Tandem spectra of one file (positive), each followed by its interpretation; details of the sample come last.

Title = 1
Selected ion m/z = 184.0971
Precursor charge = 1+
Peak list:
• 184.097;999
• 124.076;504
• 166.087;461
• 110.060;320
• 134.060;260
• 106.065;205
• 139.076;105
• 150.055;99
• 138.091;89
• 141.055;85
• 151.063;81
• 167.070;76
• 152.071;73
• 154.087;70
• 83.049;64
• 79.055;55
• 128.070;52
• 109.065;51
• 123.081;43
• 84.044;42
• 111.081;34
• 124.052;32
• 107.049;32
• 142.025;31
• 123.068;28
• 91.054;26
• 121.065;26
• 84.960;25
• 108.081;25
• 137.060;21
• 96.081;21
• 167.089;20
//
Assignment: Likely formula C9H13NO3 ([M+H]+, ion C9H14NO3+). tR 20 s.
Fragment ions: m/z 79.055 C6H7+ | m/z 83.049 C5H7O+ | m/z 84.044 C4H6NO+ | m/z 91.054 C7H7+ | m/z 96.081 C6H10N+ | m/z 106.065 C7H8N+ | m/z 107.049 C7H7O+ | m/z 108.081 C7H10N+ | m/z 109.065 C7H9O+ | m/z 110.060 C6H8NO+ | m/z 111.081 C7H11O+ | m/z 121.065 C8H9O+ | m/z 123.081 C8H11O+ | m/z 124.076 C7H10NO+ | m/z 128.070 C6H10NO2+ | m/z 134.060 C8H8NO+ | m/z 137.060 C8H9O2+ | m/z 138.091 C8H12NO+ | m/z 139.076 C8H11O2+ | m/z 141.055 C7H9O3+ | m/z 150.055 C8H8NO2+ | m/z 151.063 C8H9NO2+• | m/z 152.071 C8H10NO2+ | m/z 154.087 C8H12NO2+ | m/z 166.087 C9H12NO2+ | m/z 167.070 C9H11O3+ | m/z 184.097 precursor

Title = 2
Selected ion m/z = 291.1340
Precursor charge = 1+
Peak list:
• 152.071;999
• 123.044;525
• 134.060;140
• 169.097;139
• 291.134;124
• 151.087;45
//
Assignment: Likely formula C15H18N2O4 ([M+H]+, ion C15H19N2O4+). tR 22 s.
Fragment ions: m/z 123.044 C7H7O2+ | m/z 134.060 C8H8NO+ | m/z 151.087 C8H11N2O+ | m/z 152.071 C8H10NO2+ | m/z 169.097 C8H13N2O2+ | m/z 291.134 precursor
Ranked candidates for C15H18N2O4 [M+H]+: Cc1ncc(CO)c(CNCc2ccc(O)c(O)c2)c1O (in silico): 0.16 | something else: 0.84

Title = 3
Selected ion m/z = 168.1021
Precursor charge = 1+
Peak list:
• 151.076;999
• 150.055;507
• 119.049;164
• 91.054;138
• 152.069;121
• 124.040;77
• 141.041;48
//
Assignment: Composition C9H14NO2+; not identified further. tR 27 s.
Fragment ions: m/z 91.054 C7H7+ | m/z 119.049 C8H7O+ | m/z 124.040 C6H6NO2+ | m/z 151.076 C9H11O2+

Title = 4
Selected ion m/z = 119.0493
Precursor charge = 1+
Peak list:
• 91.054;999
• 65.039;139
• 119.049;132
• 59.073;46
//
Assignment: Composition C8H7O+; not identified further. May be an in-source fragment. tR 27 s.
Fragment ions: m/z 65.039 C5H5+ | m/z 91.054 C7H7+ | m/z 119.049 precursor

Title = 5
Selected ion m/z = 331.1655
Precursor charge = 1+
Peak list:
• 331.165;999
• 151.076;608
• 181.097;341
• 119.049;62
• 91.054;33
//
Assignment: Likely formula C18H22N2O4 ([M+H]+, ion C18H23N2O4+). tR 132 s.
Fragment ions: m/z 91.054 C7H7+ | m/z 119.049 C8H7O+ | m/z 151.076 C9H11O2+ | m/z 181.097 C9H13N2O2+ | m/z 331.165 precursor
Ranked candidates for C18H19NO4 [M+NH4]+: COc1cc(CCNC(=O)C=Cc2ccc(O)cc2)ccc1O: 0.10 | something else: 0.90

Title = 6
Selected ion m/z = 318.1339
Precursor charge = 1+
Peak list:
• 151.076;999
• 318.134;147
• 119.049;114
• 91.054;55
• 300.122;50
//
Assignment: Tentative composition C17H20NO5+. tR 166 s.
Fragment ions: m/z 91.054 C7H7+ | m/z 119.049 C8H7O+ | m/z 151.076 C9H11O2+ | m/z 300.122 C17H18NO4+ | m/z 318.134 precursor

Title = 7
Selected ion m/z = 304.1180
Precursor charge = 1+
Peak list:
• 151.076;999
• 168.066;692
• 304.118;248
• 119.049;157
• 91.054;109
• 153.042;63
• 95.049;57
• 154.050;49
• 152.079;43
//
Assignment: Likely formula C16H17NO5 ([M+H]+, ion C16H18NO5+). tR 177 s.
Fragment ions: m/z 91.054 C7H7+ | m/z 95.049 C6H7O+ | m/z 119.049 C8H7O+ | m/z 151.076 C9H11O2+ | m/z 154.050 C7H8NO3+ | m/z 168.066 C8H10NO3+ | m/z 304.118 precursor

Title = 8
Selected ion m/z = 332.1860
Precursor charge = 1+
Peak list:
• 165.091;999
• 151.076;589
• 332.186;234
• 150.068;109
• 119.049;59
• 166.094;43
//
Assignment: Composition C19H26NO4+; not identified further. tR 177 s.
Fragment ions: m/z 119.049 C8H7O+ | m/z 150.068 C9H10O2+• | m/z 151.076 C9H11O2+ | m/z 165.091 C10H13O2+ | m/z 332.186 precursor

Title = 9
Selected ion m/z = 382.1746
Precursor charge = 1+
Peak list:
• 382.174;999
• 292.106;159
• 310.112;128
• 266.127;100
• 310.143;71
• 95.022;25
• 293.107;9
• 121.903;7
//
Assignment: Likely formula C19H25N3O4 ([M+Na]+, ion C19H25N3NaO4+). tR 194 s.
Fragment ions: m/z 95.022 C2H4N2NaO+ | m/z 266.127 C14H17N3NaO+ | m/z 292.106 C15H15N3NaO2+ | m/z 382.174 precursor

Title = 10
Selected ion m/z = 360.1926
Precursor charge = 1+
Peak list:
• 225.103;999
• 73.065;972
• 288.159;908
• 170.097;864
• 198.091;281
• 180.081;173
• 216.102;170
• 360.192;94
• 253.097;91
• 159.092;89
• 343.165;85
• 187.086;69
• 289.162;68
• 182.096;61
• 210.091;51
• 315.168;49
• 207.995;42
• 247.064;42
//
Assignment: Tentative composition C19H26N3O4+. tR 194 s.
Fragment ions: m/z 73.065 C4H9O+ | m/z 159.092 C10H11N2+ | m/z 170.097 C12H12N+ | m/z 180.081 C13H10N+ | m/z 182.096 C13H12N+ | m/z 187.086 C11H11N2O+ | m/z 198.091 C13H12NO+ | m/z 210.091 C14H12NO+ | m/z 216.102 C13H14NO2+ | m/z 225.103 C14H13N2O+ | m/z 288.159 C17H22NO3+ | m/z 343.165 C19H23N2O4+ | m/z 360.192 precursor

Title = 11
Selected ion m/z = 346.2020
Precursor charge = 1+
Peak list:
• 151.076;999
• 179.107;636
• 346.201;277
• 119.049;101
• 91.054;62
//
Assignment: Composition C20H28NO4+; not identified further. tR 198 s.
Fragment ions: m/z 91.054 C7H7+ | m/z 119.049 C8H7O+ | m/z 151.076 C9H11O2+ | m/z 179.107 C11H15O2+ | m/z 346.201 precursor

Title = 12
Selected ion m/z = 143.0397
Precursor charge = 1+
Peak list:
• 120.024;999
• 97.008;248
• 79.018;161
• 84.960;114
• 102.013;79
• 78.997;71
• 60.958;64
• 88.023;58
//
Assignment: Unknown. tR 216 s.

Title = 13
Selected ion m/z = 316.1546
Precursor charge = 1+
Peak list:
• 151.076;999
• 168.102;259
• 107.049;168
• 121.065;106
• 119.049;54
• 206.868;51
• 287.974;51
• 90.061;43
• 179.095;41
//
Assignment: Composition C18H22NO4+; not identified further. Likely class: Phenols. tR 231 s.
Fragment ions: m/z 107.049 C7H7O+ | m/z 119.049 C8H7O+ | m/z 121.065 C8H9O+ | m/z 151.076 C9H11O2+ | m/z 168.102 C9H14NO2+

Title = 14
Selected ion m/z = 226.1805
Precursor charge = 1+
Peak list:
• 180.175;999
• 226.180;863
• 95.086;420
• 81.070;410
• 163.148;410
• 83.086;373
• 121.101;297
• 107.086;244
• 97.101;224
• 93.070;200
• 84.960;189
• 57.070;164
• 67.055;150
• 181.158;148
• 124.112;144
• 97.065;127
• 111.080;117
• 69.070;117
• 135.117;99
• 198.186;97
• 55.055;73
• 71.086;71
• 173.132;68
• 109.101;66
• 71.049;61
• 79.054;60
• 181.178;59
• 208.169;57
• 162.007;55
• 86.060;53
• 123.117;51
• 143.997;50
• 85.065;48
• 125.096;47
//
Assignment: Composition C13H24NO2+; not identified further. tR 259 s.
Fragment ions: m/z 55.055 C4H7+ | m/z 57.070 C4H9+ | m/z 67.055 C5H7+ | m/z 69.070 C5H9+ | m/z 71.049 C4H7O+ | m/z 71.086 C5H11+ | m/z 79.054 C6H7+ | m/z 81.070 C6H9+ | m/z 83.086 C6H11+ | m/z 85.065 C5H9O+ | m/z 86.060 C4H8NO+ | m/z 93.070 C7H9+ | m/z 95.086 C7H11+ | m/z 97.065 C6H9O+ | m/z 97.101 C7H13+ | m/z 107.086 C8H11+ | m/z 109.101 C8H13+ | m/z 111.080 C7H11O+ | m/z 121.101 C9H13+ | m/z 123.117 C9H15+ | m/z 124.112 C8H14N+ | m/z 125.096 C8H13O+ | m/z 135.117 C10H15+ | m/z 163.148 C12H19+ | m/z 173.132 C13H17+ | m/z 180.175 C12H22N+ | m/z 181.158 C12H21O+ | m/z 198.186 C12H24NO+ | m/z 208.169 C13H22NO+ | m/z 226.180 precursor
Ranked candidates: 13-amino-13-oxotridecanoic acid, NC(=O)CCCCCCCCCCCC(=O)O as [M+H-H2O]+ (in silico): 0.09 | azacyclotetradecane-2,14-dione, O=C1CCCCCCCCCCCC(=O)N1 as [M+H]+: 0.03 | 12-(methylamino)-12-oxododecanoic acid, CNC(=O)CCCCCCCCCCC(=O)O as [M+H-H2O]+: 0.03 | something else: 0.85

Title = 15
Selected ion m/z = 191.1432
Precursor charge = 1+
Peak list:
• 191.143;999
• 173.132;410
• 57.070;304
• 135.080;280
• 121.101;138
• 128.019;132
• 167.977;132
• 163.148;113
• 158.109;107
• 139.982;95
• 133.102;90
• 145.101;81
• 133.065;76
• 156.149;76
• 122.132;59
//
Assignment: Composition C13H19O+; not identified further. tR 291 s.
Fragment ions: m/z 57.070 C4H9+ | m/z 121.101 C9H13+ | m/z 133.065 C9H9O+ | m/z 133.102 C10H13+ | m/z 135.080 C9H11O+ | m/z 145.101 C11H13+ | m/z 158.109 C12H14+• | m/z 163.148 C12H19+ | m/z 173.132 C13H17+ | m/z 191.143 precursor

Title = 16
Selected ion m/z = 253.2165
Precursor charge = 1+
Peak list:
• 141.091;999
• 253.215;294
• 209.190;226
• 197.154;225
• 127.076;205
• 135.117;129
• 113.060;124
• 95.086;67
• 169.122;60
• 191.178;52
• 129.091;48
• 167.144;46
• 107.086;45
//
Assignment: Composition C16H29O2+; not identified further. tR 328 s.
Fragment ions: m/z 95.086 C7H11+ | m/z 107.086 C8H11+ | m/z 113.060 C6H9O2+ | m/z 127.076 C7H11O2+ | m/z 129.091 C7H13O2+ | m/z 135.117 C10H15+ | m/z 141.091 C8H13O2+ | m/z 169.122 C10H17O2+ | m/z 197.154 C12H21O2+ | m/z 209.190 C14H25O+ | m/z 253.215 precursor

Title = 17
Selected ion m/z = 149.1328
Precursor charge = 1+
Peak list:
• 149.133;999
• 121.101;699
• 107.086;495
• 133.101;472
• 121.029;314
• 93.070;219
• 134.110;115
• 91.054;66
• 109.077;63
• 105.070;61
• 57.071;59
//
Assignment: Composition C11H17+; not identified further. tR 330 s.
Fragment ions: m/z 57.071 C4H9+ | m/z 91.054 C7H7+ | m/z 93.070 C7H9+ | m/z 105.070 C8H9+ | m/z 107.086 C8H11+ | m/z 121.101 C9H13+ | m/z 133.101 C10H13+ | m/z 134.110 C10H14+• | m/z 149.133 precursor

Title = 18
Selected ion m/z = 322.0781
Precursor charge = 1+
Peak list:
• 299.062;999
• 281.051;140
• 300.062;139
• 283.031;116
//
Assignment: No confident match or formula. tR 353 s.

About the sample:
MS platform: Q Exactive
Run details: run type: standard; method: C18 reversed-phase UHPLC, Q Exactive, LC-MS/MS; material: Sigma chemical standard mixture
Dataset: ONR - Primary - Standards
